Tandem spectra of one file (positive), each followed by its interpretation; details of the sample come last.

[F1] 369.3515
> 50 %: 369.3519 [C27H45+ (precursor)] 161.1322 [C12H17+] 147.1166 [C11H15+] 135.1168 [C10H15+] 109.1014 [C8H13+] 95.0859 [C7H11+] 81.0704 [C6H9+] | 10–50 %: 175.1478 [C13H19+] 123.1168 [C9H15+] 83.0860 [C6H11+]
Call: The ion is C27H45+. RT = 1077 s

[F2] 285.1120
> 50 %: 285.1118 [C17H17O4+ (precursor)] 161.0596 [C10H9O2+] 151.0389 [C8H7O3+] | 10–50 %: 239.1068 [C16H15O2+ (CH2O2 lost)] 237.9089 121.0650 [C8H9O+] 89.0601 84.9601 | ≤ 10 %: 162.0627 152.0419
Call: Likely formula C17H16O4 ([M+H]+, ion C17H17O4+). RT = 1077 s.
Candidates for C17H16O4 [M+H]+, with the chance of each: Isoliquiritigenin 4,4'-dimethyl ether, COc1ccc(C=CC(=O)c2ccc(OC)cc2O)cc1 (6%) | COc1ccc(C2CC(=O)c3ccc(OC)cc3O2)cc1 (4%) | something else (90%)

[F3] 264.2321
> 50 %: 219.1740 [C15H23O+ (C2H7N lost)] | 10–50 %: 220.1773 160.9866 101.9501 | ≤ 10 %: 264.2325 [C17H30NO+ (precursor)] 225.1961 195.0910 167.0702 142.9763 119.0602
Call: The ion is C17H30NO+. RT = 1077 s

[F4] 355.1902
> 50 %: 253.1583 [C18H21O+] 157.0647 [C11H9O+] | 10–50 %: 267.9294 261.2206 254.1616 159.0799 [C11H11O+] 109.1014 [C8H13+] 107.0859 [C8H11+] 95.0858 [C7H11+] 81.0703 [C6H9+]
Call: Likely formula C22H26O4 ([M+H]+, ion C22H27O4+). RT = 1080 s.
Candidates for C22H26O4 [M+H]+, with the chance of each: CC(=O)Oc1ccc2c(c1)CCC1C2=CCC2(C)C(OC(C)=O)CCC12 (35%) | something else (65%)

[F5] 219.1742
> 50 %: 219.1739 [C15H23O+ (precursor)] | 10–50 %: 203.1427 [C14H19O+ (CH4 lost)] | ≤ 10 %: 205.1589 [C14H21O+ (CH2 lost)] 204.1467 185.1008 176.9717 176.0945 155.0710 128.9505 57.0706 [C4H9+]
Call: The ion is C15H23O+. RT = 1082 s.
Candidates for C15H24O2 [M+H-H2O]+, with the chance of each: 3,5-Di-tert-butyl-4-hydroxybenzyl alcohol, CC(C)(C)c1cc(CO)cc(C(C)(C)C)c1O (29%) | 2,6-di-tert-butyl-4-methoxyphenol, COc1cc(C(C)(C)C)c(O)c(C(C)(C)C)c1 (5%) | something else (66%)

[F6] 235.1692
> 50 %: 235.1690 [C15H23O2+ (precursor)] | 10–50 %: 179.1064 [C11H15O2+ (C4H8 lost)] 57.0706 [C4H9+] | ≤ 10 %: 213.0118 172.9773 121.1012 [C9H13+] 109.9587 95.0857 [C7H11+] 93.0702 [C7H9+] 81.0702 [C6H9+]
Call: The ion is C15H23O2+. RT = 1083 s

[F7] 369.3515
> 50 %: 369.3509 [C27H45+ (precursor)] 161.1323 [C12H17+] 147.1166 [C11H15+] 135.1167 [C10H15+] 109.1013 [C8H13+] 95.0859 [C7H11+] 81.0703 [C6H9+] | 10–50 %: 149.1324 [C11H17+] 123.1168 [C9H15+] 83.0860 [C6H11+]
Call: The ion is C27H45+. RT = 1087 s

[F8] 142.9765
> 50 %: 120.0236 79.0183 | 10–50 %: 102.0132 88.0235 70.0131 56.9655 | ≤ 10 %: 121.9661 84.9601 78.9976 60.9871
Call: No confident match or formula. RT = 1088 s

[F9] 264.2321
> 50 %: 219.1740 [C15H23O+ (C2H7N lost)] | 10–50 %: 264.2316 [C17H30NO+ (precursor)] 220.1773 | ≤ 10 %: 167.0698 160.9868 142.9762 101.9501
Call: The ion is C17H30NO+. RT = 1088 s

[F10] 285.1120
> 50 %: 285.1119 [C17H17O4+ (precursor)] 161.0596 [C10H9O2+] 151.0388 [C8H7O3+] | 10–50 %: 239.1066 [C16H15O2+ (CH2O2 lost)] 237.9077 121.0647 [C8H9O+] | ≤ 10 %: 267.1026 [C17H15O3+ (H2O lost)] 169.0496 [C8H9O4+] 162.0628 84.9600
Call: Likely formula C17H16O4 ([M+H]+, ion C17H17O4+). RT = 1089 s.
Candidates for C17H16O4 [M+H]+, with the chance of each: Isoliquiritigenin 4,4'-dimethyl ether, COc1ccc(C=CC(=O)c2ccc(OC)cc2O)cc1 (6%) | COc1ccc(C2CC(=O)c3ccc(OC)cc3O2)cc1 (4%) | something else (90%)

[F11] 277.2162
> 50 %: 149.0231 135.1167 [C10H15+] 121.1012 [C9H13+] 107.0857 [C8H11+] 95.0859 [C7H11+] 93.0702 [C7H9+] 81.0703 [C6H9+] 79.0547 [C6H7+] | 10–50 %: 149.1323 [C11H17+] 67.0549 [C5H7+]
Call: The ion is C18H29O2+. RT = 1091 s

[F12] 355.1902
> 50 %: 253.1581 [C18H21O+] 157.0647 [C11H9O+] | 10–50 %: 267.9287 261.2211 254.1619 159.0800 [C11H11O+] 107.0857 [C8H11+] 95.0859 [C7H11+] 93.0702 [C7H9+] 81.0703 [C6H9+]
Call: Likely formula C22H26O4 ([M+H]+, ion C22H27O4+). RT = 1091 s.
Candidates for C22H26O4 [M+H]+, with the chance of each: CC(=O)Oc1ccc2c(c1)CCC1C2=CCC2(C)C(OC(C)=O)CCC12 (35%) | something else (65%)

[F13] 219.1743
> 50 %: 219.1740 [C15H23O+ (precursor)] | 10–50 %: 203.1428 [C14H19O+ (CH4 lost)] | ≤ 10 %: 205.1588 [C14H21O+ (CH2 lost)] 204.1465 185.1006 176.9716 176.0959 156.9695 155.0710 128.9507
Call: The ion is C15H23O+. RT = 1092 s.
Candidates for C15H24O2 [M+H-H2O]+, with the chance of each: 3,5-Di-tert-butyl-4-hydroxybenzyl alcohol, CC(C)(C)c1cc(CO)cc(C(C)(C)C)c1O (29%) | 2,6-di-tert-butyl-4-methoxyphenol, COc1cc(C(C)(C)C)c(O)c(C(C)(C)C)c1 (5%) | something else (66%)

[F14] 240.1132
> 50 %: 200.2370 72.0450 [C3H6NO+] | 10–50 %: 240.1131 [C14H14N3O+ (precursor)] 223.0863 [C14H11N2O+ (NH3 lost)] 195.0917 [C13H11N2+ (CH3NO lost)] 176.9591 148.9769 122.0601 [C7H8NO+] 119.0605 [C7H7N2+] 94.0655 [C6H8N+]
Call: Likely formula C14H13N3O ([M+H]+, ion C14H14N3O+). RT = 1092 s

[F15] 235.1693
> 50 %: 235.1687 [C15H23O2+ (precursor)] | 10–50 %: 179.1062 [C11H15O2+ (C4H8 lost)] 81.0701 [C6H9+] 57.0706 [C4H9+] | ≤ 10 %: 213.0112 172.9774 121.1011 [C9H13+] 107.0856 [C8H11+] 95.0857 [C7H11+] 93.0700 [C7H9+]
Call: The ion is C15H23O2+. RT = 1094 s

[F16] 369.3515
> 50 %: 369.3512 [C27H45+ (precursor)] 161.1324 [C12H17+] 147.1167 [C11H15+] 135.1167 [C10H15+] 109.1014 [C8H13+] 95.0859 [C7H11+] 81.0704 [C6H9+] | 10–50 %: 175.1479 [C13H19+] 123.1167 [C9H15+] 83.0861 [C6H11+]
Call: The ion is C27H45+. Likely class: Steroids and steroid derivatives. RT = 1098 s

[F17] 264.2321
> 50 %: 219.1740 [C15H23O+ (C2H7N lost)] | 10–50 %: 220.1774 160.9867 | ≤ 10 %: 264.2322 [C17H30NO+ (precursor)] 167.0704 142.9763 119.9602 119.0609 101.9501 93.0700
Call: The ion is C17H30NO+. Likely class: Benzene and substituted derivatives. RT = 1099 s

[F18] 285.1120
> 50 %: 285.1119 [C17H17O4+ (precursor)] 161.0595 [C10H9O2+] 151.0389 [C8H7O3+] | 10–50 %: 239.1063 [C16H15O2+ (CH2O2 lost)] 162.0629 121.0650 [C8H9O+] | ≤ 10 %: 267.1003 237.9081 152.0423 84.9600
Call: Likely formula C17H16O4 ([M+H]+, ion C17H17O4+). RT = 1100 s.
Candidates for C17H16O4 [M+H]+, with the chance of each: Isoliquiritigenin 4,4'-dimethyl ether, COc1ccc(C=CC(=O)c2ccc(OC)cc2O)cc1 (6%) | COc1ccc(C2CC(=O)c3ccc(OC)cc3O2)cc1 (4%) | something else (90%)

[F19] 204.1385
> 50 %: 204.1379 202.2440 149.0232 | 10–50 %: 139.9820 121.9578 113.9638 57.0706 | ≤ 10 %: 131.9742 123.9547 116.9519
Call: Not annotated. RT = 1100 s

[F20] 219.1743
> 50 %: 219.1740 [C15H23O+ (precursor)] | 10–50 %: 203.1429 [C14H19O+ (CH4 lost)] | ≤ 10 %: 205.1593 [C14H21O+ (CH2 lost)] 204.1465 185.1008 176.9719 176.0956 155.0712 135.9260 128.9506
Call: The ion is C15H23O+. RT = 1103 s.
Candidates for C15H24O2 [M+H-H2O]+, with the chance of each: 3,5-Di-tert-butyl-4-hydroxybenzyl alcohol, CC(C)(C)c1cc(CO)cc(C(C)(C)C)c1O (29%) | 2,6-di-tert-butyl-4-methoxyphenol, COc1cc(C(C)(C)C)c(O)c(C(C)(C)C)c1 (5%) | something else (66%)

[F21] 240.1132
> 50 %: 240.1126 [C14H14N3O+ (precursor)] 200.2371 195.0915 [C13H11N2+ (CH3NO lost)] 176.9590 119.0605 [C7H7N2+] 94.0655 [C6H8N+] 72.0450 [C3H6NO+] | 10–50 %: 200.2005 158.9485 148.9767
Call: Likely formula C14H13N3O ([M+H]+, ion C14H14N3O+). RT = 1103 s

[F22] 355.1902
> 50 %: 253.1585 [C18H21O+] 157.0647 [C11H9O+] | 10–50 %: 267.9275 261.2209 254.1616 121.1013 [C9H13+] 109.1013 [C8H13+] 107.0857 [C8H11+] 95.0859 [C7H11+] 81.0704 [C6H9+]
Call: Likely formula C22H26O4 ([M+H]+, ion C22H27O4+). Likely class: Steroids and steroid derivatives. RT = 1105 s.
Candidates for C22H26O4 [M+H]+, with the chance of each: CC(=O)Oc1ccc2c(c1)CCC1C2=CCC2(C)C(OC(C)=O)CCC12 (34%) | something else (66%)

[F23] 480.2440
> 50 %: 69.0341 [C4H5O+] | 10–50 %: 303.0495 155.0701 [C8H11O3+] 87.0445 [C4H7O2+] | ≤ 10 %: 304.0534 205.1072 173.0806 [C8H13O4+] 119.0705 [C5H11O3+] 101.0601 [C5H9O2+] 70.0372
Call: Likely formula C21H34O11 ([M+NH4]+, ion C21H38NO11+). Likely class: Carboxylic acids and derivatives. RT = 1105 s.
Candidates for C21H34O11 [M+NH4]+, with the chance of each: COC(=O)CC(C)OC(=O)CC(C)OC(=O)CC(C)OC(=O)CC(C)OC(=O)CC(C)O (in silico) (20%) | something else (80%)

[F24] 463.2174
> 50 %: 69.0341 [C4H5O+] | 10–50 %: 200.2370 155.0701 [C8H11O3+] 87.0445 [C4H7O2+] | ≤ 10 %: 201.2416 173.0800 119.0703 [C5H11O3+] 101.0599 [C5H9O2+] 70.0375 59.0498
Call: The ion is C21H35O11+. Likely class: Carboxylic acids and derivatives. RT = 1107 s

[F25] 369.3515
> 50 %: 369.3506 [C27H45+ (precursor)] 161.1323 [C12H17+] 147.1167 [C11H15+] 135.1169 [C10H15+] 109.1014 [C8H13+] 95.0859 [C7H11+] 81.0704 [C6H9+] | 10–50 %: 175.1480 [C13H19+] 123.1168 [C9H15+] 83.0860 [C6H11+]
Call: The ion is C27H45+. RT = 1109 s

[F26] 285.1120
> 50 %: 285.1118 [C17H17O4+ (precursor)] 161.0595 [C10H9O2+] 151.0388 [C8H7O3+] | 10–50 %: 239.1060 [C16H15O2+ (CH2O2 lost)] 121.0648 [C8H9O+] | ≤ 10 %: 267.1011 [C17H15O3+ (H2O lost)] 237.9084 169.0496 [C8H9O4+] 162.0626 152.0427
Call: Likely formula C17H16O4 ([M+H]+, ion C17H17O4+). RT = 1110 s.
Candidates for C17H16O4 [M+H]+, with the chance of each: Isoliquiritigenin 4,4'-dimethyl ether, COc1ccc(C=CC(=O)c2ccc(OC)cc2O)cc1 (6%) | COc1ccc(C2CC(=O)c3ccc(OC)cc3O2)cc1 (4%) | something else (90%)

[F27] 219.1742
> 50 %: 219.1739 [C15H23O+ (precursor)] | 10–50 %: 203.1428 [C14H19O+ (CH4 lost)] | ≤ 10 %: 205.1586 [C14H21O+ (CH2 lost)] 204.1464 185.1010 176.9719 176.0961 155.0716 128.9506 93.0701 [C7H9+]
Call: The ion is C15H23O+. RT = 1114 s.
Candidates for C15H24O2 [M+H-H2O]+, with the chance of each: 3,5-Di-tert-butyl-4-hydroxybenzyl alcohol, CC(C)(C)c1cc(CO)cc(C(C)(C)C)c1O (29%) | 2,6-di-tert-butyl-4-methoxyphenol, COc1cc(C(C)(C)C)c(O)c(C(C)(C)C)c1 (5%) | something else (66%)

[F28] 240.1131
> 50 %: 240.1127 [C14H14N3O+ (precursor)] 200.2370 195.0914 [C13H11N2+ (CH3NO lost)] 176.9591 119.0605 [C7H7N2+] 94.0655 [C6H8N+] 72.0450 [C3H6NO+] | 10–50 %: 158.9485 148.9769 122.0601 [C7H8NO+]
Call: Likely formula C14H13N3O ([M+H]+, ion C14H14N3O+). RT = 1114 s

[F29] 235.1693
> 50 %: 235.1688 [C15H23O2+ (precursor)] | 10–50 %: 213.0111 179.1066 [C11H15O2+ (C4H8 lost)] 57.0706 [C4H9+] | ≤ 10 %: 172.9766 154.9662 121.1009 [C9H13+] 95.0856 [C7H11+] 93.0701 [C7H9+] 81.0702 [C6H9+]
Call: The ion is C15H23O2+. RT = 1115 s

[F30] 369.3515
> 50 %: 369.3508 [C27H45+ (precursor)] 161.1324 [C12H17+] 147.1166 [C11H15+] 135.1167 [C10H15+] 109.1014 [C8H13+] 95.0859 [C7H11+] 81.0704 [C6H9+] | 10–50 %: 175.1479 [C13H19+] 83.0860 [C6H11+] 71.0862 [C5H11+]
Call: The ion is C27H45+. RT = 1120 s

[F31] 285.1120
> 50 %: 285.1118 [C17H17O4+ (precursor)] 161.0595 [C10H9O2+] 151.0388 [C8H7O3+] | 10–50 %: 239.1065 [C16H15O2+ (CH2O2 lost)] 152.0423 121.0648 [C8H9O+] 113.0599 [C6H9O2+] | ≤ 10 %: 267.1002 169.0494 [C8H9O4+] 99.0807 [C6H11O+]
Call: Likely formula C17H16O4 ([M+H]+, ion C17H17O4+). RT = 1121 s.
Candidates for C17H16O4 [M+H]+, with the chance of each: Isoliquiritigenin 4,4'-dimethyl ether, COc1ccc(C=CC(=O)c2ccc(OC)cc2O)cc1 (6%) | COc1ccc(C2CC(=O)c3ccc(OC)cc3O2)cc1 (4%) | something else (90%)

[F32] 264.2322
> 50 %: 219.1741 [C15H23O+ (C2H7N lost)] | 10–50 %: 220.1774 160.9868 101.9501 | ≤ 10 %: 264.2325 [C17H30NO+ (precursor)] 195.0926 167.0701 142.9762 119.9606 119.0603
Call: The ion is C17H30NO+. Likely class: Benzene and substituted derivatives. RT = 1122 s

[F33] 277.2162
> 50 %: 149.0231 135.1167 [C10H15+] 121.1012 [C9H13+] 107.0857 [C8H11+] 93.0702 [C7H9+] | 10–50 %: 149.1323 [C11H17+] 95.0859 [C7H11+] 81.0704 [C6H9+] 79.0547 [C6H7+] 67.0548 [C5H7+]
Call: The ion is C18H29O2+. RT = 1123 s

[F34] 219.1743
> 50 %: 219.1740 [C15H23O+ (precursor)] | 10–50 %: 203.1428 [C14H19O+ (CH4 lost)] | ≤ 10 %: 205.1585 [C14H21O+ (CH2 lost)] 204.1460 185.1008 176.9716 176.0954 164.0777 155.0710 128.9507
Call: The ion is C15H23O+. RT = 1125 s.
Candidates for C15H24O2 [M+H-H2O]+, with the chance of each: 3,5-Di-tert-butyl-4-hydroxybenzyl alcohol, CC(C)(C)c1cc(CO)cc(C(C)(C)C)c1O (29%) | 2,6-di-tert-butyl-4-methoxyphenol, COc1cc(C(C)(C)C)c(O)c(C(C)(C)C)c1 (5%) | something else (66%)

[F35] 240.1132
> 50 %: 240.1131 [C14H14N3O+ (precursor)] 200.2371 195.0916 [C13H11N2+ (CH3NO lost)] 176.9590 148.9769 119.0605 [C7H7N2+] 94.0655 [C6H8N+] 72.0450 [C3H6NO+] | 10–50 %: 158.9487 122.0601 [C7H8NO+]
Call: Likely formula C14H13N3O ([M+H]+, ion C14H14N3O+). RT = 1125 s

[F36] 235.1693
> 50 %: 235.1689 [C15H23O2+ (precursor)] | 10–50 %: 179.1066 [C11H15O2+ (C4H8 lost)] 172.9768 57.0706 [C4H9+] | ≤ 10 %: 213.0119 173.0116 107.0856 [C8H11+] 95.0856 [C7H11+] 83.0857 [C6H11+] 81.0701 [C6H9+]
Call: The ion is C15H23O2+. RT = 1126 s

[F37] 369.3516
> 50 %: 369.3509 [C27H45+ (precursor)] 161.1324 [C12H17+] 147.1167 [C11H15+] 135.1168 [C10H15+] 109.1013 [C8H13+] 95.0858 [C7H11+] 81.0704 [C6H9+] | 10–50 %: 175.1483 [C13H19+] 149.1321 [C11H17+] 123.1170 [C9H15+]
Call: The ion is C27H45+. RT = 1131 s

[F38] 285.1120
> 50 %: 285.1116 [C17H17O4+ (precursor)] 161.0595 [C10H9O2+] 151.0388 [C8H7O3+] 99.0808 [C6H11O+] | 10–50 %: 239.1066 [C16H15O2+ (CH2O2 lost)] 186.2212 121.0647 [C8H9O+] | ≤ 10 %: 267.1010 [C17H15O3+ (H2O lost)] 237.9086 162.0627
Call: Likely formula C17H16O4 ([M+H]+, ion C17H17O4+). RT = 1132 s.
Candidates for C17H16O4 [M+H]+, with the chance of each: Isoliquiritigenin 4,4'-dimethyl ether, COc1ccc(C=CC(=O)c2ccc(OC)cc2O)cc1 (6%) | COc1ccc(C2CC(=O)c3ccc(OC)cc3O2)cc1 (4%) | something else (90%)

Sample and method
Species: Nelumbo nucifera
Instrument: Q Exactive
Study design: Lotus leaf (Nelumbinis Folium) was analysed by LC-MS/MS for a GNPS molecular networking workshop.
Sample metadata: method: Q Exactive; material: leaf
Title: Workshop molecular network
MassIVE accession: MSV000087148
